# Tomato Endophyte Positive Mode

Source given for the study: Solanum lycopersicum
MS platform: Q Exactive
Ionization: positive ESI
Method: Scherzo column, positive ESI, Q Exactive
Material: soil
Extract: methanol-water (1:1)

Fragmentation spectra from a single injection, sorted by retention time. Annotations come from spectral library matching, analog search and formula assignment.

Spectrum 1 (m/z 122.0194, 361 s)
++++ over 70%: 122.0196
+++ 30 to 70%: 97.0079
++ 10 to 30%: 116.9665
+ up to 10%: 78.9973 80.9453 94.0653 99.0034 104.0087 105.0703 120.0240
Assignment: Not annotated.

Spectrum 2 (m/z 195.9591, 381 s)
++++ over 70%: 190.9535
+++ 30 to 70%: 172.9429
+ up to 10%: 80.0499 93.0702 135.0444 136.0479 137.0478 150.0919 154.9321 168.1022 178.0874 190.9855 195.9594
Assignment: No confident match or formula.

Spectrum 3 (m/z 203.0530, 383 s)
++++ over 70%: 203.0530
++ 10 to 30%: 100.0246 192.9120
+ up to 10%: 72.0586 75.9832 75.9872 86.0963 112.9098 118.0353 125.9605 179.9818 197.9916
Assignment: Not annotated.

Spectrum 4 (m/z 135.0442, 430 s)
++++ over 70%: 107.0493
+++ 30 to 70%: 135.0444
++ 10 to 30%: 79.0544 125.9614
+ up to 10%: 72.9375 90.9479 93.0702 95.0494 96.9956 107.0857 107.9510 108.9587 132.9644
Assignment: Composition C8H7O2+; not identified further.
Chance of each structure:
9% Mandelic acid, O=C(O)C(O)c1ccccc1 as [M+H-H2O]+
5% Phenoxyacetic acid, O=C(O)COc1ccccc1 as [M+H-H2O]+
4% 4-hydroxyphenylacetic acid, O=C(O)Cc1ccc(O)cc1 as [M+H-H2O]+
4% 2-Coumaranone, O=C1Cc2ccccc2O1 as [M+H]+
3% 3-Hydroxyphenylacetic acid, O=C(O)Cc1cccc(O)c1 as [M+H-H2O]+
75% not listed
Fragment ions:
m/z 135.0444 C8H7O2+ (precursor)
m/z 107.0493 C7H7O+
m/z 79.0544 C6H7+

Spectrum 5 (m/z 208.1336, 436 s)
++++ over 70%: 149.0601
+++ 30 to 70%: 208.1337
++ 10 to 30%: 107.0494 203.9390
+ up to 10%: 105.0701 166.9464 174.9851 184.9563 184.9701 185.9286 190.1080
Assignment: Composition C12H18NO2+; not identified further.
Chance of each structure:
10% C[N+](C)(C)Cc1ccc(CC(=O)O)cc1 as [M]+ (in silico)
5% Phenylalanine betaine, C[N+](C)(C)C(Cc1ccccc1)C(=O)[O-] as [M]+
85% not listed
Fragment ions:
m/z 208.1337 C12H18NO2+ (precursor)
m/z 149.0601 C9H9O2+
m/z 107.0494 C7H7O+
m/z 105.0701 C8H9+

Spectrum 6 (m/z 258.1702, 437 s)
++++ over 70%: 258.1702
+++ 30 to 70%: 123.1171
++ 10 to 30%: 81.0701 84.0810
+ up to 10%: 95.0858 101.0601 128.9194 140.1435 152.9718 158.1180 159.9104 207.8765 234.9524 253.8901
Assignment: Ion C13H24NO4+, likely [M+H]+ of C13H23NO4; structure open.
Chance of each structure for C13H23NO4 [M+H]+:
49% 4-oxo-4-(2,2,6,6-tetramethylpiperidin-4-yl)oxybutanoic acid, CC1(C)CC(OC(=O)CCC(=O)O)CC(C)(C)N1
51% not listed
Fragment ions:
m/z 258.1702 C13H24NO4+ (precursor)
m/z 140.1435 C9H18N+
m/z 123.1171 C9H15+
m/z 101.0601 C5H9O2+
m/z 95.0858 C7H11+
m/z 84.0810 C5H10N+
m/z 81.0701 C6H9+

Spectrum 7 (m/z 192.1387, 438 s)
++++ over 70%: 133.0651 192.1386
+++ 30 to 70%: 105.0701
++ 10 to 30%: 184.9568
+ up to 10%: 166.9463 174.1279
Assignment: Composition C12H18NO+; not identified further.
Chance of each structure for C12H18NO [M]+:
45% (4-acetylphenyl)methyl-trimethylazanium, CC(=O)c1ccc(C[N+](C)(C)C)cc1
55% not listed
Fragment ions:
m/z 192.1386 C12H18NO+ (precursor)
m/z 133.0651 C9H9O+
m/z 105.0701 C8H9+

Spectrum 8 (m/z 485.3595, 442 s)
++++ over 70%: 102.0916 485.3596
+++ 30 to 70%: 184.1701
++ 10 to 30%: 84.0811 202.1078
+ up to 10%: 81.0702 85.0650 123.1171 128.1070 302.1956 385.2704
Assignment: Ion C26H49N2O6+, likely [M+H]+ of C26H48N2O6; structure open.
Chance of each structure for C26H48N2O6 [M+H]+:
49% CC1(C)CC(OC(=O)CCC(=O)OC2CC(C)(C)N(CCO)C(C)(C)C2)CC(C)(C)N1CCO
5% CCON1C(C)(C)CC(OC(=O)CCC(=O)OC2CC(C)(C)N(OCC)C(C)(C)C2)CC1(C)C
46% not listed
Fragment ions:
m/z 485.3596 C26H49N2O6+ (precursor)
m/z 385.2704 C20H37N2O5+
m/z 302.1956 C15H28NO5+
m/z 202.1078 C9H16NO4+
m/z 184.1701 C11H22NO+
m/z 128.1070 C7H14NO+
m/z 123.1171 C9H15+
m/z 102.0916 C5H12NO+
m/z 84.0811 C5H10N+
m/z 81.0702 C6H9+

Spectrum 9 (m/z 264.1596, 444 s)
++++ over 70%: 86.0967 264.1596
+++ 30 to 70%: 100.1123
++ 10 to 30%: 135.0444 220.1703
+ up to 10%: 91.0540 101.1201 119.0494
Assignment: Ion formula probably C15H22NO3+.
Fragment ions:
m/z 264.1596 C15H22NO3+ (precursor)
m/z 220.1703 C14H22NO+
m/z 135.0444 C8H7O2+
m/z 119.0494 C8H7O+
m/z 100.1123 C6H14N+
m/z 91.0540 C7H7+
m/z 86.0967 C5H12N+

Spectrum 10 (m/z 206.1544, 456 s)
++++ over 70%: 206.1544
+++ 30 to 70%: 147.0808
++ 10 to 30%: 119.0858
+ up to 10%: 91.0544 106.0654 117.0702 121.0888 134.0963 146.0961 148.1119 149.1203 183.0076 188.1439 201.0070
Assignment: Composition C13H20NO+; not identified further.
Fragment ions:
m/z 206.1544 C13H20NO+ (precursor)
m/z 188.1439 C13H18N+
m/z 148.1119 C10H14N+
m/z 147.0808 C10H11O+
m/z 146.0961 C10H12N+
m/z 134.0963 C9H12N+
m/z 119.0858 C9H11+
m/z 117.0702 C9H9+
m/z 106.0654 C7H8N+
m/z 91.0544 C7H7+

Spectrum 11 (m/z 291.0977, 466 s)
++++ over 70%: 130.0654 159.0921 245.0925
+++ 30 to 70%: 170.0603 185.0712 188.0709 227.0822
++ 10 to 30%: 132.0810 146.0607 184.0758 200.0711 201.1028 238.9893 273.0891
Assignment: [M+H]+ of C14H14N2O5: Malonyltryptophan, O=C(O)CC(=O)NC(Cc1c[nH]c2ccccc12)C(=O)O, or an isomer much like it. Likely class: Carboxylic acids and derivatives.
Chance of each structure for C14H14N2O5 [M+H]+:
34% Malonyltryptophan, O=C(O)CC(=O)NC(Cc1c[nH]c2ccccc12)C(=O)O
66% not listed
Fragment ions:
m/z 245.0925 C13H13N2O3+
m/z 227.0822 C13H11N2O2+
m/z 201.1028 C12H13N2O+
m/z 200.0711 C12H10NO2+
m/z 188.0709 C11H10NO2+
m/z 185.0712 C11H9N2O+
m/z 184.0758 C12H10NO+
m/z 170.0603 C11H8NO+
m/z 159.0921 C10H11N2+
m/z 146.0607 C9H8NO+
m/z 132.0810 C9H10N+
m/z 130.0654 C9H8N+

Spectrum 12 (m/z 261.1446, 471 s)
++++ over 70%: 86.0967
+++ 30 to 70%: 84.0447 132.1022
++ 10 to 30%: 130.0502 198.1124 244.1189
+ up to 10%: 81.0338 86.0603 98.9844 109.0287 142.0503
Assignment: Putatively gamma-Glutamylleucine (C11H20N2O5, [M+H]+): CC(C)CC(NC(=O)CCC(N)C(=O)O)C(=O)O A positional isomer or stereoisomer could give the same spectrum. Class: Organic acids and derivatives / Carboxylic acids and derivatives.
Fragment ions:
m/z 244.1189 C11H18NO5+
m/z 198.1124 C10H16NO3+
m/z 142.0503 C6H8NO3+
m/z 132.1022 C6H14NO2+
m/z 130.0502 C5H8NO3+
m/z 86.0967 C5H12N+
m/z 86.0603 C4H8NO+
m/z 84.0447 C4H6NO+

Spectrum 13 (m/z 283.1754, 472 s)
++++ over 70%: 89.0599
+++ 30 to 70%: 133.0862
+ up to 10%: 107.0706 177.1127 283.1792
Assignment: Level 2: Hexaethylene glycol | C12H26O7 | [M+H]+ | OCCOCCOCCOCCOCCOCCO. Compound class: Organooxygen compounds.
Fragment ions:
m/z 177.1127 C8H17O4+ (piece *CCOCCOCCOCCO)
m/z 133.0862 C6H13O3+ (piece *CCOCCOCCO)
m/z 89.0599 C4H9O2+ (piece *CCOCCO)

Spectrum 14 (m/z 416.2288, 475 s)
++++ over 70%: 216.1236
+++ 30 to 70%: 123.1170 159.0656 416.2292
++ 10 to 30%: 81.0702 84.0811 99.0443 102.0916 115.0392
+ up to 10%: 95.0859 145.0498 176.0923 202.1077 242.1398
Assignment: Ion C20H34NO8+, likely [M+H]+ of C20H33NO8; structure open.
Fragment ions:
m/z 416.2292 C20H34NO8+ (precursor)
m/z 216.1236 C10H18NO4+
m/z 202.1077 C9H16NO4+
m/z 176.0923 C7H14NO4+
m/z 159.0656 C7H11O4+
m/z 145.0498 C6H9O4+
m/z 123.1170 C9H15+
m/z 115.0392 C5H7O3+
m/z 102.0916 C5H12NO+
m/z 99.0443 C5H7O2+
m/z 84.0811 C5H10N+
m/z 81.0702 C6H9+

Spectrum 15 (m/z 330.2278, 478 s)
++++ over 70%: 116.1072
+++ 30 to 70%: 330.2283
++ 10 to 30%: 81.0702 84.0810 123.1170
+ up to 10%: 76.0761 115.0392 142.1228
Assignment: Ion C17H32NO5+, likely [M+H]+ of C17H31NO5; structure open. Likely class: Fatty Acyls.
Chance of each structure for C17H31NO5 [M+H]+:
9% COCCN1C(C)(C)CC(OC(=O)CCCC(=O)O)CC1(C)C (in silico)
6% COCCN1C(C)(C)CC(OC(=O)CCC(=O)OC)CC1(C)C (in silico)
85% not listed
Fragment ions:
m/z 330.2283 C17H32NO5+ (precursor)
m/z 123.1170 C9H15+
m/z 116.1072 C6H14NO+
m/z 115.0392 C5H7O3+
m/z 84.0810 C5H10N+
m/z 81.0702 C6H9+
m/z 76.0761 C3H10NO+

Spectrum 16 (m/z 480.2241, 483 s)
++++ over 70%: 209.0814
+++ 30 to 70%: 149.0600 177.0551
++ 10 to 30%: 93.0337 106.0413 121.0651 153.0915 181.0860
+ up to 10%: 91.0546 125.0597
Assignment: Ion C24H34NO9+, likely [M+NH4]+ of C24H30O9; structure open.
Fragment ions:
m/z 209.0814 C11H13O4+
m/z 181.0860 C10H13O3+
m/z 177.0551 C10H9O3+
m/z 153.0915 C9H13O2+
m/z 149.0600 C9H9O2+
m/z 125.0597 C7H9O2+
m/z 121.0651 C8H9O+
m/z 106.0413 C7H6O+•
m/z 93.0337 C6H5O+
m/z 91.0546 C7H7+

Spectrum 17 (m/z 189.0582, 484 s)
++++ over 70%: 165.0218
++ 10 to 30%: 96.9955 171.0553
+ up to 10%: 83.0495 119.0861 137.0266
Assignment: Not annotated.

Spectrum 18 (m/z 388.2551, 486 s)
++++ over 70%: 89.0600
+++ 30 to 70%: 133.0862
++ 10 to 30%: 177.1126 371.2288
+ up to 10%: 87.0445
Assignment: Best structure, with high confidence: Octaethylene glycol, OCCOCCOCCOCCOCCOCCOCCOCCO (C16H34O9, [M+NH4]+). Likely class: Organooxygen compounds.
Chance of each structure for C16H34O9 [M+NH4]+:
91% Octaethylene glycol, OCCOCCOCCOCCOCCOCCOCCOCCO
9% not listed
Fragment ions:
m/z 371.2288 C16H35O9+
m/z 177.1126 C8H17O4+ (piece *CCOCCOCCOCCO)
m/z 133.0862 C6H13O3+ (piece *CCOCCOCCO)
m/z 89.0600 C4H9O2+ (piece *CCOCCO)

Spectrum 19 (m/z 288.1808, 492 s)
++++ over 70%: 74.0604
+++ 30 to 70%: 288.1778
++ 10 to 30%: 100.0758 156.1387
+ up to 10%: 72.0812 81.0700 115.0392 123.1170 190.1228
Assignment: Ion C14H26NO5+, likely [M+H]+ of C14H25NO5; structure open.
Chance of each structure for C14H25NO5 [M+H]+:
16% COC(=O)CCC(=O)OC1CC(C)(C)N(O)C(C)(C)C1
11% CC1(C)CC(OC(=O)CCCC(=O)O)CC(C)(C)N1O (in silico)
4% CC(CC(=O)O)C(=O)OC1CC(C)(C)N(O)C(C)(C)C1
69% not listed
Fragment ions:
m/z 288.1778 C14H26NO5+ (precursor)
m/z 156.1387 C9H18NO+
m/z 123.1170 C9H15+
m/z 100.0758 C5H10NO+
m/z 74.0604 C3H8NO+
m/z 72.0812 C4H10N+

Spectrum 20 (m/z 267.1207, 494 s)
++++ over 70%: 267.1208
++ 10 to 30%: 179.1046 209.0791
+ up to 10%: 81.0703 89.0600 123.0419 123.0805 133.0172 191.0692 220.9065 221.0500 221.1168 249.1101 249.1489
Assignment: Ion C12H20NaO5+, likely [M+Na]+ of C12H20O5; structure open.
Fragment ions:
m/z 267.1208 C12H20NaO5+ (precursor)
m/z 249.1101 C12H18NaO4+
m/z 209.0791 C9H14NaO4+
m/z 191.0692 C9H12NaO3+
m/z 179.1046 C9H16NaO2+
m/z 123.0805 C8H11O+
m/z 123.0419 C5H8NaO2+
m/z 89.0600 C4H9O2+
m/z 81.0703 C6H9+

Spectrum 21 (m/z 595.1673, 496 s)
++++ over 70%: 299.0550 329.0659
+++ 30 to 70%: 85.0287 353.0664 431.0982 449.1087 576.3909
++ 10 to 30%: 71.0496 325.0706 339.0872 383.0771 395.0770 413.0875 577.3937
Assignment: Composition C27H31O15+; not identified further.
Fragment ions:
m/z 449.1087 C21H21O11+
m/z 431.0982 C21H19O10+
m/z 413.0875 C21H17O9+
m/z 383.0771 C20H15O8+
m/z 353.0664 C19H13O7+
m/z 339.0872 C19H15O6+
m/z 329.0659 C17H13O7+
m/z 325.0706 C18H13O6+
m/z 299.0550 C16H11O6+
m/z 85.0287 C4H5O2+
m/z 71.0496 C4H7O+

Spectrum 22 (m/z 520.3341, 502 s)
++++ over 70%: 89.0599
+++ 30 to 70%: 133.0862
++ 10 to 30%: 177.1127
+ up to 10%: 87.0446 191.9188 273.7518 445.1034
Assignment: Best structure, with high confidence: undecaethylene glycol, OCCOCCOCCOCCOCCOCCOCCOCCOCCOCCOCCO (C22H46O12, [M+NH4]+). Likely class: Organooxygen compounds.
Chance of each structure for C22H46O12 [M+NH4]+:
95% undecaethylene glycol, OCCOCCOCCOCCOCCOCCOCCOCCOCCOCCOCCO
5% not listed
Fragment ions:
m/z 177.1127 C8H17O4+ (piece *CCOCCOCCOCCO)
m/z 133.0862 C6H13O3+ (piece *CCOCCOCCO)
m/z 89.0599 C4H9O2+ (piece *CCOCCO)
m/z 87.0446 C4H7O2+

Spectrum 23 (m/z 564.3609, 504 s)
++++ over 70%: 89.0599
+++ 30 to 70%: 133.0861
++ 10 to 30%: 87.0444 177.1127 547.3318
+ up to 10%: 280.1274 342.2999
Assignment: Level 3: C24H50O13 | [M+NH4]+ | dodecaethylene glycol or isomer | OCCOCCOCCOCCOCCOCCOCCOCCOCCOCCOCCOCCO. Belongs to Organic oxygen compounds / Organooxygen compounds.
Fragment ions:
m/z 547.3318 C24H51O13+
m/z 177.1127 C8H17O4+
m/z 133.0861 C6H13O3+
m/z 89.0599 C4H9O2+
m/z 87.0444 C4H7O2+

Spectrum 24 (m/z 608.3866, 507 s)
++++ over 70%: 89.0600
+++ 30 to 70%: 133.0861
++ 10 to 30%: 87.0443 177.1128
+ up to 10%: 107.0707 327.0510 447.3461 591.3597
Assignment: Best structure, with high confidence: HO-PEG13-OH, OCCOCCOCCOCCOCCOCCOCCOCCOCCOCCOCCOCCOCCO (C26H54O14, [M+NH4]+). Likely class: Organooxygen compounds.
Chance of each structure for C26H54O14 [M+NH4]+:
96% HO-PEG13-OH, OCCOCCOCCOCCOCCOCCOCCOCCOCCOCCOCCOCCOCCO
4% not listed
Fragment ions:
m/z 591.3597 C26H55O14+
m/z 177.1128 C8H17O4+ (piece *CCOCCOCCOCCO)
m/z 133.0861 C6H13O3+ (piece *CCOCCOCCO)
m/z 89.0600 C4H9O2+ (piece *CCOCCO)
m/z 87.0443 C4H7O2+

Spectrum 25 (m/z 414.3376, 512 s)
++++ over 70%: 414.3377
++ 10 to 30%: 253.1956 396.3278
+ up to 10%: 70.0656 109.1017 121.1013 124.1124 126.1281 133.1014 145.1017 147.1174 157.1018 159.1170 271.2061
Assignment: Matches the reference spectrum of Solasodine. Formula C27H43NO2, ion [M+H]+, structure CC1CCC2(NC1)OC1CC3C4CC=C5CC(O)CCC5(C)C4CCC3(C)C1C2C. (Lipids and lipid-like molecules / Steroids and steroid derivatives).
Fragment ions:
m/z 414.3377 C27H44NO2+ (precursor)
m/z 396.3278 C27H42NO+
m/z 271.2061 C19H27O+
m/z 253.1956 C19H25+
m/z 159.1170 C12H15+
m/z 157.1018 C12H13+
m/z 147.1174 C11H15+
m/z 145.1017 C11H13+
m/z 133.1014 C10H13+
m/z 126.1281 C8H16N+
m/z 124.1124 C8H14N+
m/z 121.1013 C9H13+
m/z 109.1017 C8H13+
m/z 70.0656 C4H8N+

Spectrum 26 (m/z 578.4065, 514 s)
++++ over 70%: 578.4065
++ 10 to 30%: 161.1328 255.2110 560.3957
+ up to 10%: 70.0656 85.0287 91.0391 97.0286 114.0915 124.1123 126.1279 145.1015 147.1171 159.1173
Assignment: Composition C33H56NO7+; not identified further. Likely class: Steroids and steroid derivatives.
Fragment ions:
m/z 578.4065 C33H56NO7+ (precursor)
m/z 560.3957 C33H54NO6+
m/z 255.2110 C19H27+
m/z 161.1328 C12H17+
m/z 159.1173 C12H15+
m/z 147.1171 C11H15+
m/z 145.1015 C11H13+
m/z 126.1279 C8H16N+
m/z 124.1123 C8H14N+
m/z 114.0915 C6H12NO+
m/z 97.0286 C5H5O2+
m/z 91.0391 C3H7O3+
m/z 85.0287 C4H5O2+
m/z 70.0656 C4H8N+

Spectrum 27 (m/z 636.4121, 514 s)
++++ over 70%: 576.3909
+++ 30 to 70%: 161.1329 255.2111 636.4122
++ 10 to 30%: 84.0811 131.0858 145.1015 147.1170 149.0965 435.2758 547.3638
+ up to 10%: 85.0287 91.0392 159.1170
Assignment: Ion C35H58NO9+, likely [M+H]+ of C35H57NO9; structure open. Likely class: Steroids and steroid derivatives.
Chance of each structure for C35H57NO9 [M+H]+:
18% CC(=O)OC1CC(C)CNC12OC1CC3C4CCC5CC(OC6OC(CO)C(O)C(O)C6O)CCC5(C)C4CCC3(C)C1C2C (in silico)
82% not listed
Fragment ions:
m/z 636.4122 C35H58NO9+ (precursor)
m/z 576.3909 C33H54NO7+
m/z 547.3638 C32H51O7+
m/z 435.2758 C25H39O6+
m/z 255.2111 C19H27+
m/z 161.1329 C12H17+
m/z 159.1170 C12H15+
m/z 149.0965 C10H13O+
m/z 147.1170 C11H15+
m/z 145.1015 C11H13+
m/z 131.0858 C10H11+
m/z 91.0392 C3H7O3+
m/z 85.0287 C4H5O2+
m/z 84.0811 C5H10N+

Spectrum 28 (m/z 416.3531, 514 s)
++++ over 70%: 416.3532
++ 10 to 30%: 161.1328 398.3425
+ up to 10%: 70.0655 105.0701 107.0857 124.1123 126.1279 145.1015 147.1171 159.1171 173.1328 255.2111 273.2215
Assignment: Level 2: Tomatidine | C27H45NO2 | [M+H]+ | CC1CCC2(NC1)OC1CC3C4CCC5CC(O)CCC5(C)C4CCC3(C)C1C2C A positional isomer or stereoisomer could give the same spectrum. Compound class: Lipids and lipid-like molecules > Steroids and steroid derivatives.
Fragment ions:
m/z 416.3532 C27H46NO2+ (precursor)
m/z 398.3425 C27H44NO+
m/z 273.2215 C19H29O+
m/z 255.2111 C19H27+
m/z 173.1328 C13H17+
m/z 161.1328 C12H17+
m/z 159.1171 C12H15+
m/z 147.1171 C11H15+
m/z 145.1015 C11H13+
m/z 126.1279 C8H16N+
m/z 124.1123 C8H14N+
m/z 107.0857 C8H11+
m/z 105.0701 C8H9+
m/z 70.0655 C4H8N+

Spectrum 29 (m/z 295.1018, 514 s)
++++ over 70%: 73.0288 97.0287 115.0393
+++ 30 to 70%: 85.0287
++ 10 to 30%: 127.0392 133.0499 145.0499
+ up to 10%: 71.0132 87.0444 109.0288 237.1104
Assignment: Composition C11H19O9+; not identified further.
Fragment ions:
m/z 145.0499 C6H9O4+
m/z 133.0499 C5H9O4+
m/z 127.0392 C6H7O3+
m/z 115.0393 C5H7O3+
m/z 97.0287 C5H5O2+
m/z 87.0444 C4H7O2+
m/z 85.0287 C4H5O2+
m/z 73.0288 C3H5O2+
m/z 71.0132 C3H3O2+

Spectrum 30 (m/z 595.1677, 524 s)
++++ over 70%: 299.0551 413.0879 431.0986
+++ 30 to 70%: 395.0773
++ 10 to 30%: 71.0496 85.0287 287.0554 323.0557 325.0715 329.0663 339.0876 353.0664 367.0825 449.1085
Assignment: Composition C27H31O15+; not identified further.
Fragment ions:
m/z 449.1085 C21H21O11+
m/z 431.0986 C21H19O10+
m/z 413.0879 C21H17O9+
m/z 367.0825 C20H15O7+
m/z 353.0664 C19H13O7+
m/z 339.0876 C19H15O6+
m/z 329.0663 C17H13O7+
m/z 325.0715 C18H13O6+
m/z 323.0557 C18H11O6+
m/z 299.0551 C16H11O6+
m/z 287.0554 C15H11O6+
m/z 85.0287 C4H5O2+
m/z 71.0496 C4H7O+

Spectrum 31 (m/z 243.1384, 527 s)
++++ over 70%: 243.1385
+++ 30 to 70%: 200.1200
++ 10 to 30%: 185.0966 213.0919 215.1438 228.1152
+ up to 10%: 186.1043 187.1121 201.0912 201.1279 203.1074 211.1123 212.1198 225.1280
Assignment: Composition C16H19O2+; not identified further.
Fragment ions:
m/z 243.1385 C16H19O2+ (precursor)
m/z 228.1152 C15H16O2+•
m/z 225.1280 C16H17O+
m/z 215.1438 C15H19O+
m/z 213.0919 C14H13O2+
m/z 212.1198 C15H16O+•
m/z 211.1123 C15H15O+
m/z 203.1074 C13H15O2+
m/z 201.1279 C14H17O+
m/z 201.0912 C13H13O2+
m/z 200.1200 C14H16O+•
m/z 187.1121 C13H15O+
m/z 186.1043 C13H14O+•
m/z 185.0966 C13H13O+

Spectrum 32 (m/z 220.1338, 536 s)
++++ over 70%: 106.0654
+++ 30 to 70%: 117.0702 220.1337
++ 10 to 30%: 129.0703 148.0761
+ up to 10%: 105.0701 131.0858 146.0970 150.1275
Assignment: Ion C13H18NO2+, likely [M+H]+ of C13H17NO2; structure open.
Fragment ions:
m/z 220.1337 C13H18NO2+ (precursor)
m/z 150.1275 C10H16N+
m/z 148.0761 C9H10NO+
m/z 146.0970 C10H12N+
m/z 131.0858 C10H11+
m/z 129.0703 C10H9+
m/z 117.0702 C9H9+
m/z 106.0654 C7H8N+

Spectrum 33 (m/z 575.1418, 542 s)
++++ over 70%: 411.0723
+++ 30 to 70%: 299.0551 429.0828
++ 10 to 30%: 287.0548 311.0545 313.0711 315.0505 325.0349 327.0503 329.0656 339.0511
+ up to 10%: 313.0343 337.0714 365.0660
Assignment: Ion C27H27O14+, likely [M+H]+ of C27H26O14; structure open. Likely class: Flavonoids.
Fragment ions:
m/z 429.0828 C21H17O10+
m/z 411.0723 C21H15O9+
m/z 365.0660 C20H13O7+
m/z 339.0511 C18H11O7+
m/z 337.0714 C19H13O6+
m/z 329.0656 C17H13O7+
m/z 327.0503 C17H11O7+
m/z 325.0349 C17H9O7+
m/z 315.0505 C16H11O7+
m/z 313.0711 C17H13O6+
m/z 313.0343 C16H9O7+
m/z 311.0545 C17H11O6+
m/z 299.0551 C16H11O6+
m/z 287.0548 C15H11O6+
